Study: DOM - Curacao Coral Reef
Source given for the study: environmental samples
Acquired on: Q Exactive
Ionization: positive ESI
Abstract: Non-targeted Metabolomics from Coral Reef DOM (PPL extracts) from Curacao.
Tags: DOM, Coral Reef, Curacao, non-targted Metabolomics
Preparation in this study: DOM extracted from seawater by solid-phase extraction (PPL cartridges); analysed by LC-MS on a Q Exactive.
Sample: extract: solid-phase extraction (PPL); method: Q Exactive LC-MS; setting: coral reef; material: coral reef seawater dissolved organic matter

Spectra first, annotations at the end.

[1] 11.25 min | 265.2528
{79.0546, 51} C6H7+ loss of C12H26O,{81.0701, 320} C6H9+ loss of C12H24O,{83.0857, 350} C6H11+ loss of C12H22O,{85.0650, 24} C5H9O+ loss of C13H24,{85.1011, 64} C6H13+ loss of C12H20O,{93.0698, 118} C7H9+ loss of C11H24O,{95.0855, 363} C7H11+ loss of C11H22O,{97.0649, 79} C6H9O+ loss of C12H24,{97.1013, 383} C7H13+ loss of C11H20O,{99.0803, 39} C6H11O+ loss of C12H22,{107.0858, 139} C8H11+ loss of C10H22O,{109.0649, 23} C7H9O+ loss of C11H24,{109.1013, 228} C8H13+ loss of C10H20O,{111.0807, 119} C7H11O+ loss of C11H22,{111.1167, 140} C8H15+ loss of C10H18O,{113.0961, 23} C7H13O+ loss of C11H20,{121.1010, 218} C9H13+ loss of C9H20O,{123.1169, 79} C9H15+ loss of C9H18O,{125.0958, 54} C8H13O+ loss of C10H20,{125.1326, 28} C9H17+ loss of C9H16O,{135.1167, 369} C10H15+ loss of C8H18O,{137.1322, 58} C10H17+ loss of C8H16O,{139.1114, 24} C9H15O+ loss of C9H18,{149.1326, 185} C11H17+ loss of C7H16O,{151.1482, 66} C11H19+ loss of C7H14O,{155.1425, 39} C10H19O+ loss of C8H14,{163.1475, 74} C12H19+ loss of C6H14O,{165.1639, 33} C12H21+ loss of C6H12O,{177.1635, 29} C13H21+ loss of C5H12O,{186.8698, 23},{191.1797, 31} C14H23+ loss of C4H10O,{195.1769, 24},{247.2423, 339} C18H31+ loss of H2O,{265.2525, 1000} C18H33O+ precursor
[2] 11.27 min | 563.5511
{81.0701, 128} C6H9+,{83.0856, 149} C6H11+,{85.1016, 41} C6H13+,{91.0540, 25},{93.0698, 78} C7H9+,{95.0854, 121} C7H11+,{97.0649, 53} C6H9O+,{97.1012, 162} C7H13+,{100.0756, 74} C5H10NO+,{107.0855, 88} C8H11+,{109.1012, 104} C8H13+,{111.0806, 67} C7H11O+,{111.1169, 91} C8H15+,{114.0913, 75} C6H12NO+,{121.1011, 82} C9H13+,{123.1169, 62} C9H15+,{125.0959, 53} C8H13O+,{125.1327, 29},{128.1069, 38},{135.1166, 112} C10H15+,{139.1114, 35},{142.1224, 50} C8H16NO+,{145.1013, 32},{149.1325, 98} C11H17+,{151.1483, 30},{153.1272, 45} C10H17O+,{155.1435, 30},{156.1376, 31},{163.1481, 42} C12H19+,{165.1648, 28},{177.1644, 42} C13H21+,{191.1790, 42} C14H23+,{247.2420, 212} C18H31+,{263.2347, 25},{265.2525, 226} C18H33O+,{282.2790, 1000} C18H36NO+
[3] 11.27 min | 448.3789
{79.0546, 44} C6H7+,{81.0700, 86} C6H9+,{83.0493, 105} C5H7O+,{83.0858, 50} C6H11+,{84.0811, 54} C5H10N+,{85.0649, 608} C5H9O+,{91.0542, 46} C7H7+,{93.0699, 91} C7H9+,{95.0854, 115} C7H11+,{97.0647, 38},{97.1013, 53} C7H13+,{99.0805, 94} C6H11O+,{105.0700, 38},{107.0855, 233} C8H11+,{108.0809, 90} C7H10N+,{109.0647, 76} C7H9O+,{109.1011, 48} C8H13+,{111.0803, 49} C7H11O+,{121.1012, 131} C9H13+,{123.0802, 76} C8H11O+,{125.0960, 91} C8H13O+,{131.0855, 175} C10H11+,{133.1012, 41} C10H13+,{139.1119, 45} C9H15O+,{141.0910, 52} C8H13O2+,{148.1120, 293} C10H14N+,{149.0961, 653} C10H13O+,{166.1226, 1000} C10H16NO+,{167.0700, 38},{167.1066, 245} C10H15O2+,{168.1383, 80} C10H18NO+,{183.1380, 95} C11H19O2+,{186.1487, 88} C10H20NO2+,{282.2791, 82} C18H36NO+ loss of C10H14O2,{430.3697, 77},{448.3813, 45} C28H50NO3+ precursor
[4] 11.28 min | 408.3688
{81.0700, 13},{83.0856, 31},{85.1013, 213} C6H13+,{87.0441, 84} C4H7O2+,{87.0807, 12},{89.0598, 1000},{97.1013, 49} C7H13+,{99.1167, 23},{103.0754, 18},{107.0702, 47} C4H11O3+,{111.1168, 33},{113.1326, 14},{117.0911, 17},{126.0915, 45},{127.0755, 21},{129.0912, 14},{131.1067, 139} C7H15O2+,{133.0860, 92},{144.1018, 31},{147.1015, 56} C7H15O3+,{151.0969, 16},{169.1954, 13},{177.1121, 20},{195.1227, 225} C8H19O5+,{223.1545, 14},{229.1589, 16},{257.2473, 96},{315.2897, 73} C19H39O3+ loss of C3H11NO2,{391.3413, 96} C22H47O5+ loss of NH3
[5] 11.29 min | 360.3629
{81.0701, 10},{91.0543, 66} C7H7+,{93.0702, 11},{95.0491, 10},{111.1171, 21},{111.8707, 11},{117.0692, 22},{119.0856, 1000} C9H11+,{133.1005, 12},{181.1585, 13},{240.2683, 166} C16H34N+ loss of C9H12,{242.2835, 19},{360.3627, 553} C25H46N+ precursor
[6] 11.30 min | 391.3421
{75.0445, 22},{81.0697, 25},{83.0856, 48} C6H11+,{85.0649, 27},{85.1013, 317} C6H13+,{87.0441, 93} C4H7O2+,{87.0805, 25},{89.0598, 1000},{93.0704, 18},{95.0855, 52} C7H11+,{97.1013, 61} C7H13+,{99.1169, 29},{103.0753, 45} C5H11O2+,{107.0701, 22},{109.1014, 53} C8H13+,{111.1170, 53} C8H15+,{113.1321, 18},{119.0856, 17},{122.0573, 17},{129.0908, 21},{130.0860, 16},{131.1068, 130} C7H15O2+,{133.0864, 26},{133.1007, 20},{139.1120, 33},{147.1021, 37},{149.0233, 35},{173.1172, 29},{195.1217, 19},{212.1520, 20},{229.1436, 21},{230.1494, 19},{257.2479, 58} C16H33O2+ loss of C6H14O3,{315.2899, 42} C19H39O3+ loss of C3H8O2,{318.1142, 19},{341.2439, 17}
[7] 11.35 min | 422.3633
{81.0700, 32} C6H9+,{83.0858, 10} C6H11+,{85.1011, 15},{89.0598, 23},{93.0701, 10} C7H9+,{95.0855, 223} C7H11+,{97.1012, 147} C7H13+,{105.0701, 11},{112.1119, 27},{117.0546, 44},{122.0965, 33},{123.0804, 59} C8H11O+,{140.1070, 1000} C8H14NO+,{158.1176, 900} C8H16NO2+,{404.3506, 17},{422.3691, 44}
[8] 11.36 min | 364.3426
{81.0700, 55} C6H9+,{82.0653, 428},{83.0494, 115} C5H7O+,{83.0857, 80} C6H11+,{85.1013, 649} C6H13+,{87.0440, 19},{87.0807, 228} C5H11O+,{89.0598, 872},{95.0854, 50} C7H11+,{97.1012, 111} C7H13+,{99.1168, 97} C7H15+,{100.0757, 238},{103.0754, 301} C5H11O2+,{105.0700, 24},{107.0701, 62} C4H11O3+,{107.0781, 18},{107.0857, 54} C8H11+,{109.1012, 40},{111.1169, 100} C8H15+,{113.1326, 40},{121.1016, 24},{130.1229, 55},{133.0860, 172},{138.9302, 21},{151.0966, 1000} C6H15O4+,{161.0839, 22},{169.1950, 82} C12H25+ loss of C8H21NO4,{198.9600, 24},{213.2213, 64},{271.2635, 253} C17H35O2+ loss of C3H11NO2,{291.2518, 26},{304.2712, 65},{332.2665, 267},{347.3150, 114} C20H43O4+ loss of NH3
[9] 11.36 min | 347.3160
{81.0699, 122} C6H9+,{83.0858, 74} C6H11+,{85.1012, 392} C6H13+,{87.0807, 97} C5H11O+,{89.0598, 1000},{93.0697, 100} C7H9+,{95.0858, 98} C7H11+,{97.1011, 87} C7H13+,{99.1171, 64} C7H15+,{103.0754, 178} C5H11O2+,{107.0857, 122} C8H11+,{109.1014, 110} C8H13+,{121.1010, 112} C9H13+,{123.1169, 86} C9H15+,{133.0859, 130},{151.0965, 324} C6H15O4+ loss of C14H28,{175.1474, 71} C13H19+ loss of C7H24O4,{191.1433, 83},{297.2573, 130}
[10] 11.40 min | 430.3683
{79.0544, 55} C6H7+,{81.0701, 376} C6H9+,{83.0856, 69} C6H11+,{91.0542, 89} C7H7+,{93.0699, 1000} C7H9+,{95.0490, 46} C6H7O+,{95.0856, 153} C7H11+,{97.1013, 42} C7H13+,{98.0965, 557} C6H12N+,{105.0700, 91} C8H9+,{107.0856, 348} C8H11+,{109.1012, 180} C8H13+,{110.0964, 179} C7H12N+,{111.0805, 184} C7H11O+,{119.0854, 36},{121.1012, 76} C9H13+,{123.1169, 74} C9H15+,{125.0962, 68} C8H13O+,{133.1012, 861} C10H13+,{135.1167, 64} C10H15+,{137.1329, 37},{139.0754, 132} C8H11O2+,{147.1166, 32},{149.1326, 36},{150.1277, 182} C10H16N+,{151.1118, 798} C10H15O+,{161.1330, 38},{167.0702, 146},{168.1383, 603} C10H18NO+,{213.0754, 75},{245.2268, 78} C18H29+ loss of C10H19NO2,{263.2369, 77} C18H31O+ loss of C10H17NO,{269.1379, 40},{280.2639, 36},{360.3255, 77} C24H42NO+ loss of C4H6O,{430.3681, 161} C28H48NO2+ precursor
[11] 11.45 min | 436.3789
{81.0700, 17} C6H9+,{91.0543, 19},{93.0700, 22} C7H9+,{95.0855, 43} C7H11+,{109.1012, 172} C8H13+,{111.1168, 26},{119.0855, 35},{136.1121, 23},{137.0960, 56} C9H13O+,{154.1226, 898} C9H16NO+,{155.1067, 18} C9H15O2+,{171.1379, 31},{172.1331, 1000} C9H18NO2+,{173.1173, 14},{400.3557, 10},{418.3682, 39},{436.3798, 28} C27H50NO3+ precursor
[12] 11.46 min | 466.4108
{81.0701, 42} C6H9+,{82.0651, 63},{83.0493, 29},{83.0858, 53} C6H11+,{85.1014, 263} C6H13+,{87.0443, 98} C4H7O2+,{87.0805, 34},{89.0598, 1000},{93.0700, 29},{95.0855, 49} C7H11+,{97.0647, 25},{97.1013, 56} C7H13+,{99.1168, 41} C7H15+,{100.0757, 42},{105.0698, 32},{107.0856, 53} C8H11+,{109.1010, 34},{111.1170, 69} C8H15+,{117.0909, 25},{119.0853, 35},{121.1008, 29},{125.0965, 34},{129.0905, 22},{131.0858, 33},{131.1065, 143} C7H15O2+,{133.0858, 54},{133.1012, 47} C10H13+,{135.1166, 37},{147.1015, 45} C7H15O3+,{149.0965, 49} C10H13O+,{157.1007, 25},{167.1066, 37},{239.1493, 23},{257.2474, 155},{315.2893, 110},{449.3825, 62} C25H53O6+ loss of NH3
[13] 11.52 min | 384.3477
{81.0701, 171} C6H9+,{83.0857, 242} C6H11+,{85.1013, 81} C6H13+,{86.0601, 43} C4H8NO+,{93.0699, 68} C7H9+,{95.0857, 208} C7H11+,{97.0649, 55} C6H9O+,{97.1012, 259} C7H13+,{100.0758, 92} C5H10NO+,{107.0855, 79} C8H11+,{109.1012, 176} C8H13+,{111.0804, 80} C7H11O+,{111.1169, 159} C8H15+,{114.0917, 87} C6H12NO+,{121.1010, 99} C9H13+,{123.1166, 83} C9H15+,{125.0962, 85} C8H13O+,{125.1325, 45} C9H17+,{128.1070, 54} C7H14NO+,{135.1168, 156} C10H15+,{137.1324, 42} C10H17+,{139.1120, 45} C9H15O+,{142.1229, 60} C8H16NO+,{149.1325, 121} C11H17+,{156.1381, 34},{163.1484, 60} C12H19+,{167.1435, 30},{170.1543, 32},{171.1380, 48} C10H19O2+,{177.1636, 38},{191.1797, 27},{198.1842, 28},{240.2326, 45} C15H30NO+ loss of C8H16O2,{303.3048, 224} C22H39+ loss of CH7NO3,{321.3152, 286} C22H41O+ loss of CH5NO2,{338.3417, 1000} C22H44NO+ loss of CH2O2
[14] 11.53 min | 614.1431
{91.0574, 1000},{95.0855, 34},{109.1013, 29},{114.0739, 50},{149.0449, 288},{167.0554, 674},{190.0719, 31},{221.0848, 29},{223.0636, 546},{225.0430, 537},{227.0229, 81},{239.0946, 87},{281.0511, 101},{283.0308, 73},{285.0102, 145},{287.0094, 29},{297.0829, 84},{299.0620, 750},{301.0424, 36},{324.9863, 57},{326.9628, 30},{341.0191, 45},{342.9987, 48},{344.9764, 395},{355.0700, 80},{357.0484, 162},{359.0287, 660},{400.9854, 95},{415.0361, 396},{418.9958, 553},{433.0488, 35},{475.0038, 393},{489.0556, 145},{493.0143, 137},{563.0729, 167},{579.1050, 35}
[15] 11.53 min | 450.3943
{81.0701, 104} C6H9+,{83.0857, 48} C6H11+,{85.0651, 17},{85.1014, 18},{89.0600, 22},{91.0541, 90} C7H7+,{93.0700, 839} C7H9+,{95.0493, 35},{95.0857, 42} C7H11+,{97.0645, 18},{97.1013, 30},{105.0701, 96} C8H9+,{107.0857, 173} C8H11+,{109.0647, 18},{109.1015, 50} C8H13+,{111.0804, 87} C7H11O+,{111.1171, 31},{115.0755, 52} C6H11O2+,{119.0856, 18},{121.1016, 19},{123.1169, 128} C9H15+,{125.0963, 20},{129.0909, 89} C7H13O2+,{133.1012, 1000} C10H13+,{135.1169, 26},{150.1278, 27},{151.1119, 839} C10H15O+,{153.1274, 16},{168.1386, 80} C10H18NO+,{169.1225, 235} C10H17O2+,{170.1543, 18},{171.1386, 62} C10H19O2+,{186.1489, 43} C10H20NO2+,{282.2796, 53} C18H36NO+ loss of C10H16O2,{283.2638, 35},{432.3818, 24}
[16] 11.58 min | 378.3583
{79.0544, 36},{83.0856, 31},{85.1014, 221} C6H13+,{87.0442, 76} C4H7O2+,{89.0598, 1000},{93.1280, 20},{97.0648, 627} C6H9O+,{97.1016, 29},{107.0702, 65} C4H11O3+,{107.0852, 25},{129.0182, 339},{133.0858, 136},{136.0759, 22},{151.0965, 981} C6H15O4+,{185.0807, 234},{259.1547, 59},{286.2762, 22},{334.2613, 25},{338.6708, 22},{361.3325, 31}
[17] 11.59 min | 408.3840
{81.0703, 27},{83.0495, 12},{83.0856, 21},{89.0598, 28},{95.0856, 26},{99.0808, 14},{107.0852, 15},{109.0647, 20},{109.1012, 119} C8H13+,{112.0756, 135} C6H10NO+,{114.0578, 12},{121.1011, 20},{126.0914, 38},{126.1279, 60} C8H16N+,{127.0754, 22},{144.1019, 157} C7H14NO2+,{144.1383, 1000} C8H18NO+
[18] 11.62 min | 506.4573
{81.0703, 35},{83.0858, 15},{91.0539, 23},{93.0700, 25},{95.0855, 62} C7H11+,{97.1012, 19},{107.0855, 21},{109.1013, 130} C8H13+,{111.0802, 12},{111.1169, 23},{119.0855, 41} C9H11+,{121.1012, 19},{123.1167, 13},{125.0960, 18},{133.1010, 16},{135.1167, 21},{136.1121, 17},{137.0959, 40} C9H13O+,{145.1016, 11},{154.1227, 672} C9H16NO+,{186.1489, 1000} C10H20NO2+,{456.4209, 13},{457.4025, 25},{474.4313, 51} C31H56NO2+ loss of CH4O,{506.4570, 180} C32H60NO3+ precursor

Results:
1 (265.2528): The ion is C18H33O+. Likely class: Fatty Acyls. Co-elutes with 2, which gives this ion as a fragment: possibly formed in the source.
2 (563.5511): The ion is C36H71N2O2+. Likely class: Fatty Acyls.
3 (448.3789): The ion is C28H50NO3+.
4 (408.3688): Ion C22H50NO5+, likely [M+NH4]+ of C22H46O5; structure open. Likely class: Organooxygen compounds.
Candidates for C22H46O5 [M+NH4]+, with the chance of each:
0.05 CCCCCCCCCCCCOCCOCCOCC(C)OCC(C)O (in silico)
0.05 2-[2-[2-(2-tetradecoxyethoxy)ethoxy]ethoxy]ethanol, CCCCCCCCCCCCCCOCCOCCOCCOCCO
0.90 not listed
5 (360.3629): The ion is C25H46N+. Likely class: Benzene and substituted derivatives.
6 (391.3421): Ion C22H47O5+, likely [M+H]+ of C22H46O5; structure open. Likely class: Organooxygen compounds.
Candidates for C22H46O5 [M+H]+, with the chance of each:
0.13 CCCCCCCCCCCCOCCOCCOCC(C)OCC(C)O (in silico)
0.11 CCCCCCCCCCCCOCC(C)OCC(C)OCCOCCO
0.76 not listed
7 (422.3633): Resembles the [M+H]+ spectrum of FA 18:1 amide of gamma-aminobutyric acid (m/z 368.3159); the precursor differs by +C4H6. So [M+H]+ of C26H47NO3. The scaffold is a hypothesis.
8 (364.3426): The ion is C20H46NO4+. Likely class: Organooxygen compounds.
9 (347.3160): The ion is C20H43O4+. Likely class: Organooxygen compounds.
10 (430.3683): The ion is C28H48NO2+.
11 (436.3789): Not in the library, but it fragments like FA 18:1 amide of gamma-aminobutyric acid offset by +68.0626 = +C5H8. Ion C27H50NO3+, neutral C27H49NO3. The formula is firmer than the structure.
12 (466.4108): Ion C25H56NO6+, likely [M+NH4]+ of C25H52O6; structure open. Likely class: Organooxygen compounds.
Candidates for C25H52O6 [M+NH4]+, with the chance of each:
0.11 CCCCCCCCCCCCOCCOCCOCC(C)OCC(C)OCC(C)O (in silico)
0.06 CCCCCCCCCCCCOCC(C)OCC(C)OCC(C)OCCOCCO
0.83 not listed
13 (384.3477): Ion C23H46NO3+, likely [M+H]+ of C23H45NO3; structure open.
Candidates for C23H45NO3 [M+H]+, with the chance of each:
0.14 23-amino-23-oxotricosanoic acid, NC(=O)CCCCCCCCCCCCCCCCCCCCCC(=O)O
0.86 not listed
14 (614.1431): No confident match or formula.
15 (450.3943): The ion is C28H52NO3+.
16 (378.3583): Ion C21H48NO4+, likely [M+NH4]+ of C21H44O4; structure open. Likely class: Organooxygen compounds.
Candidates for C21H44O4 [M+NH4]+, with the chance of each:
0.46 2-[2-(2-pentadecoxyethoxy)ethoxy]ethanol, CCCCCCCCCCCCCCCOCCOCCOCCO
0.54 not listed
17 (408.3840): Ion formula probably C26H50NO2+.
18 (506.4573): The ion is C32H60NO3+.
